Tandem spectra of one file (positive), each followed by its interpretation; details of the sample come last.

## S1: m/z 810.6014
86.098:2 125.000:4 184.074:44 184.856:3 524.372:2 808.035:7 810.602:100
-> PC 38:4, C46H84NO8P, [M+H]+; phosphatidylcholine by its class-specific fragments. It comes off at 409 s.
Peaks: 810.602: C46H85NO8P+ precursor; 524.372: C26H55NO7P+; 184.074: C5H15NO4P+; 125.000: C2H6O4P+

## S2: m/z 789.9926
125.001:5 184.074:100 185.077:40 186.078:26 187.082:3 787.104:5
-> Unassigned. It comes off at 411 s.

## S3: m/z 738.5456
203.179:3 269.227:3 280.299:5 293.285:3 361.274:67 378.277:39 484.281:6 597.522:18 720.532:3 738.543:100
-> Ion C42H77NO7P+, likely [M+H]+ of C42H76NO7P; structure open. Likely class: Glycerophospholipids. (p = 0.99). It comes off at 414 s.
Peaks: 738.543: C42H77NO7P+ precursor; 720.532: C42H75NO6P+; 597.522: C40H69O3+; 484.281: C25H43NO6P+; 361.274: C23H37O3+; 280.299: C19H38N+; 203.179: C15H23+

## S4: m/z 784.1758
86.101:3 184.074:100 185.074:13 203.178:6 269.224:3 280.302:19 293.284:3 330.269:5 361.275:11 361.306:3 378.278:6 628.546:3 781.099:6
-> Unassigned. It comes off at 414 s.

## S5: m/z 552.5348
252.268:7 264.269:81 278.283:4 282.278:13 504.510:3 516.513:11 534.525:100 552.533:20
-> Head-group and chain ions give ceramide: Cer 18:1;O2/17:0, C35H69NO3, [M+H]+. It comes off at 423 s.
Peaks: 552.533: C35H70NO3+ precursor; 534.525: C35H68NO2+; 516.513: C35H66NO+; 282.278: C18H36NO+; 278.283: C19H36N+; 264.269: C18H34N+; 252.268: C17H34N+

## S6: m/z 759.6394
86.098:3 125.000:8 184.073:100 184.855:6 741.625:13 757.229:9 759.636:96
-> Level 3: SM 38:1;O2 | C43H87N2O6P | [M+H]+. It comes off at 424 s.
Peaks: 759.636: C43H88N2O6P+ precursor; 741.625: C43H86N2O5P+; 184.073: C5H15NO4P+; 125.000: C2H6O4P+

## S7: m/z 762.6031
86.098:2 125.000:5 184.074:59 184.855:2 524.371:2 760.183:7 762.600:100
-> [M+H]+ of PC 34:0, C42H84NO8P (rule-based lipid annotation). It comes off at 424 s.
Peaks: 762.600: C42H85NO8P+ precursor; 184.074: C5H15NO4P+; 125.000: C2H6O4P+

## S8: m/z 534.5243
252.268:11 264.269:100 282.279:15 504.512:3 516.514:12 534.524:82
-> Composition C35H68NO2+; not identified further. Likely class: Sphingolipids. (p = 1.00). It comes off at 425 s.
Peaks: 534.524: C35H68NO2+ precursor; 516.514: C35H66NO+; 282.279: C18H36NO+; 264.269: C18H34N+; 252.268: C17H34N+

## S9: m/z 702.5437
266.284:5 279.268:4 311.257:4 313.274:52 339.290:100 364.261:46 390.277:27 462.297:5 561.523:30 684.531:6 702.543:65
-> Ion C39H77NO7P+, likely [M+H]+ of C39H76NO7P; structure open. Likely class: Glycerophospholipids. (p = 1.00). It comes off at 426 s.
Peaks: 702.543: C39H77NO7P+ precursor; 684.531: C39H75NO6P+; 561.523: C37H69O3+; 462.297: C23H45NO6P+; 390.277: C20H41NO4P+; 339.290: C21H39O3+; 313.274: C19H37O3+; 279.268: C19H35O+; 266.284: C18H36N+

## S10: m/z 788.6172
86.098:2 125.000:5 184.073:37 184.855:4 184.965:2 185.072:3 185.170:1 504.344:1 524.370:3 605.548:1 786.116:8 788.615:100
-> PC 36:1, C44H86NO8P, [M+H]+; phosphatidylcholine by its class-specific fragments. It comes off at 431 s.
Peaks: 788.615: C44H87NO8P+ precursor; 524.370: C26H55NO7P+; 184.073: C5H15NO4P+; 125.000: C2H6O4P+

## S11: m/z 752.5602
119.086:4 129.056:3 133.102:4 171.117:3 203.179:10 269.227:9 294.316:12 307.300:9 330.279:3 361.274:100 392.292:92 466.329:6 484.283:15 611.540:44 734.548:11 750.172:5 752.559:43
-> [M+H]+ of PE O-38:5, C43H78NO7P. (p = 0.97). It comes off at 433 s.
Peaks: 752.559: C43H79NO7P+ precursor; 734.548: C43H77NO6P+; 611.540: C41H71O3+; 484.283: C25H43NO6P+; 466.329: C23H49NO6P+; 361.274: C23H37O3+; 307.300: C21H39O+; 294.316: C20H40N+; 269.227: C20H29+; 203.179: C15H23+

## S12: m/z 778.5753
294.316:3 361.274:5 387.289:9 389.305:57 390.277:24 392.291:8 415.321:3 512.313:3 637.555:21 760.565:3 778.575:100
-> Ion C45H81NO7P+, likely [M+H]+ of C45H80NO7P; structure open. Likely class: Glycerophospholipids. (p = 0.97). It comes off at 434 s.
Peaks: 778.575: C45H81NO7P+ precursor; 760.565: C45H79NO6P+; 512.313: C27H47NO6P+; 415.321: C27H43O3+; 392.291: C20H43NO4P+; 389.305: C25H41O3+; 387.289: C25H39O3+; 361.274: C23H37O3+; 294.316: C20H40N+

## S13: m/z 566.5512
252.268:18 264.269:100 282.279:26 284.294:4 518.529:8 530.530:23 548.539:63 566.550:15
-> [M+H]+ of Cer 18:1;O2/18:0, C36H71NO3 (rule-based lipid annotation). Double-bond positions are not determined. It comes off at 443 s.
Peaks: 566.550: C36H72NO3+ precursor; 548.539: C36H70NO2+; 530.530: C36H68NO+; 518.529: C35H68NO+; 284.294: C18H38NO+; 282.279: C18H36NO+; 264.269: C18H34N+; 252.268: C17H34N+

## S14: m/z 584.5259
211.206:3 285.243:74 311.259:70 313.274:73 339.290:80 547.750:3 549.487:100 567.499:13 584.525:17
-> Lipid: DG 32:1 (C35H66O5, [M+NH4]+). Only the total of carbons and double bonds is known. It comes off at 446 s.
Peaks: 584.525: C35H70NO5+ precursor; 567.499: C35H67O5+; 549.487: C35H65O4+; 339.290: C21H39O3+; 313.274: C19H37O3+; 311.259: C19H35O3+; 285.243: C17H33O3+

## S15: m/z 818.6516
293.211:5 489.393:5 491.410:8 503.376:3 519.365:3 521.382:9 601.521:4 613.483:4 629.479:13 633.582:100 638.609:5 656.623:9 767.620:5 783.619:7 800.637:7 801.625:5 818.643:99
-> Unassigned. It comes off at 449 s.

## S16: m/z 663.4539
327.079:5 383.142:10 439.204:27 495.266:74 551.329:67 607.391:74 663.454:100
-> [M+H]+ of Tris(2,4-di-tert-butylphenyl)phosphate (C42H63O4P); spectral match. CC(C)(C)c1ccc(OP(=O)(Oc2ccc(C(C)(C)C)cc2C(C)(C)C)Oc2ccc(C(C)(C)C)cc2C(C)(C)C)c(C(C)(C)C)c1. Compound class: Organic acids and derivatives > Organic phosphoric acids and derivatives. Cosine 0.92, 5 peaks. It comes off at 453 s.
Peaks: 663.454: C42H64O4P+ precursor; 607.391: C38H56O4P+; 551.329: C34H48O4P+; 495.266: C30H40O4P+; 439.204: C26H32O4P+; 383.142: C22H24O4P+

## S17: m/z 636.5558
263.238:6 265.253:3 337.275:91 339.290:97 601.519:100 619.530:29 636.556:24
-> Head-group and chain ions give diacylglycerol: DG 18:1_18:2, C39H70O5, [M+NH4]+. Chain lengths come from the fragments; sn-positions and double-bond positions are open. It comes off at 456 s.
Peaks: 636.556: C39H74NO5+ precursor; 619.530: C39H71O5+; 601.519: C39H69O4+; 339.290: C21H39O3+; 337.275: C21H37O3+; 263.238: C18H31O+

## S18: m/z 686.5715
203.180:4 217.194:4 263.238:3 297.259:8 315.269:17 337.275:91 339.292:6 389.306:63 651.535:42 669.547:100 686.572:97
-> diacylglycerol; DG 18:2_22:4; C43H72O5; [M+NH4]+. It comes off at 456 s.
Peaks: 686.572: C43H76NO5+ precursor; 669.547: C43H73O5+; 651.535: C43H71O4+; 389.306: C25H41O3+; 339.292: C21H39O3+; 337.275: C21H37O3+; 315.269: C22H35O+; 297.259: C22H33+

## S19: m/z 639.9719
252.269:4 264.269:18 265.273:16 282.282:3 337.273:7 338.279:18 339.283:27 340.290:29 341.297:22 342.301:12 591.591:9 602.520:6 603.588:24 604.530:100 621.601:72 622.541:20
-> No annotation. It comes off at 461 s.

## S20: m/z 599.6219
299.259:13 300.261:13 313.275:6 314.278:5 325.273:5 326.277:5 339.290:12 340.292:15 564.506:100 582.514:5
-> Unassigned. It comes off at 463 s.

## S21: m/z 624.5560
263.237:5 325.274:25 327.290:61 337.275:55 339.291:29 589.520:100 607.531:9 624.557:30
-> Lipid: DG 35:2 (C38H70O5, [M+NH4]+). It comes off at 465 s.
Peaks: 624.557: C38H74NO5+ precursor; 607.531: C38H71O5+; 589.520: C38H69O4+; 339.291: C21H39O3+; 337.275: C21H37O3+; 327.290: C20H39O3+; 325.274: C20H37O3+; 263.237: C18H31O+

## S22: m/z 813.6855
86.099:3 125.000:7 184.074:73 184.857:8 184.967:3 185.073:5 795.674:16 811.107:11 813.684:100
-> SM 42:2;O2, C47H93N2O6P, [M+H]+; sphingomyelin by its class-specific fragments. It comes off at 466 s.
Peaks: 813.684: C47H94N2O6P+ precursor; 795.674: C47H92N2O5P+; 184.074: C5H15NO4P+; 125.000: C2H6O4P+

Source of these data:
Source: Rattus norvegicus
Sample: method: QTOF positive mode; material: mammary gland fat pad
Title: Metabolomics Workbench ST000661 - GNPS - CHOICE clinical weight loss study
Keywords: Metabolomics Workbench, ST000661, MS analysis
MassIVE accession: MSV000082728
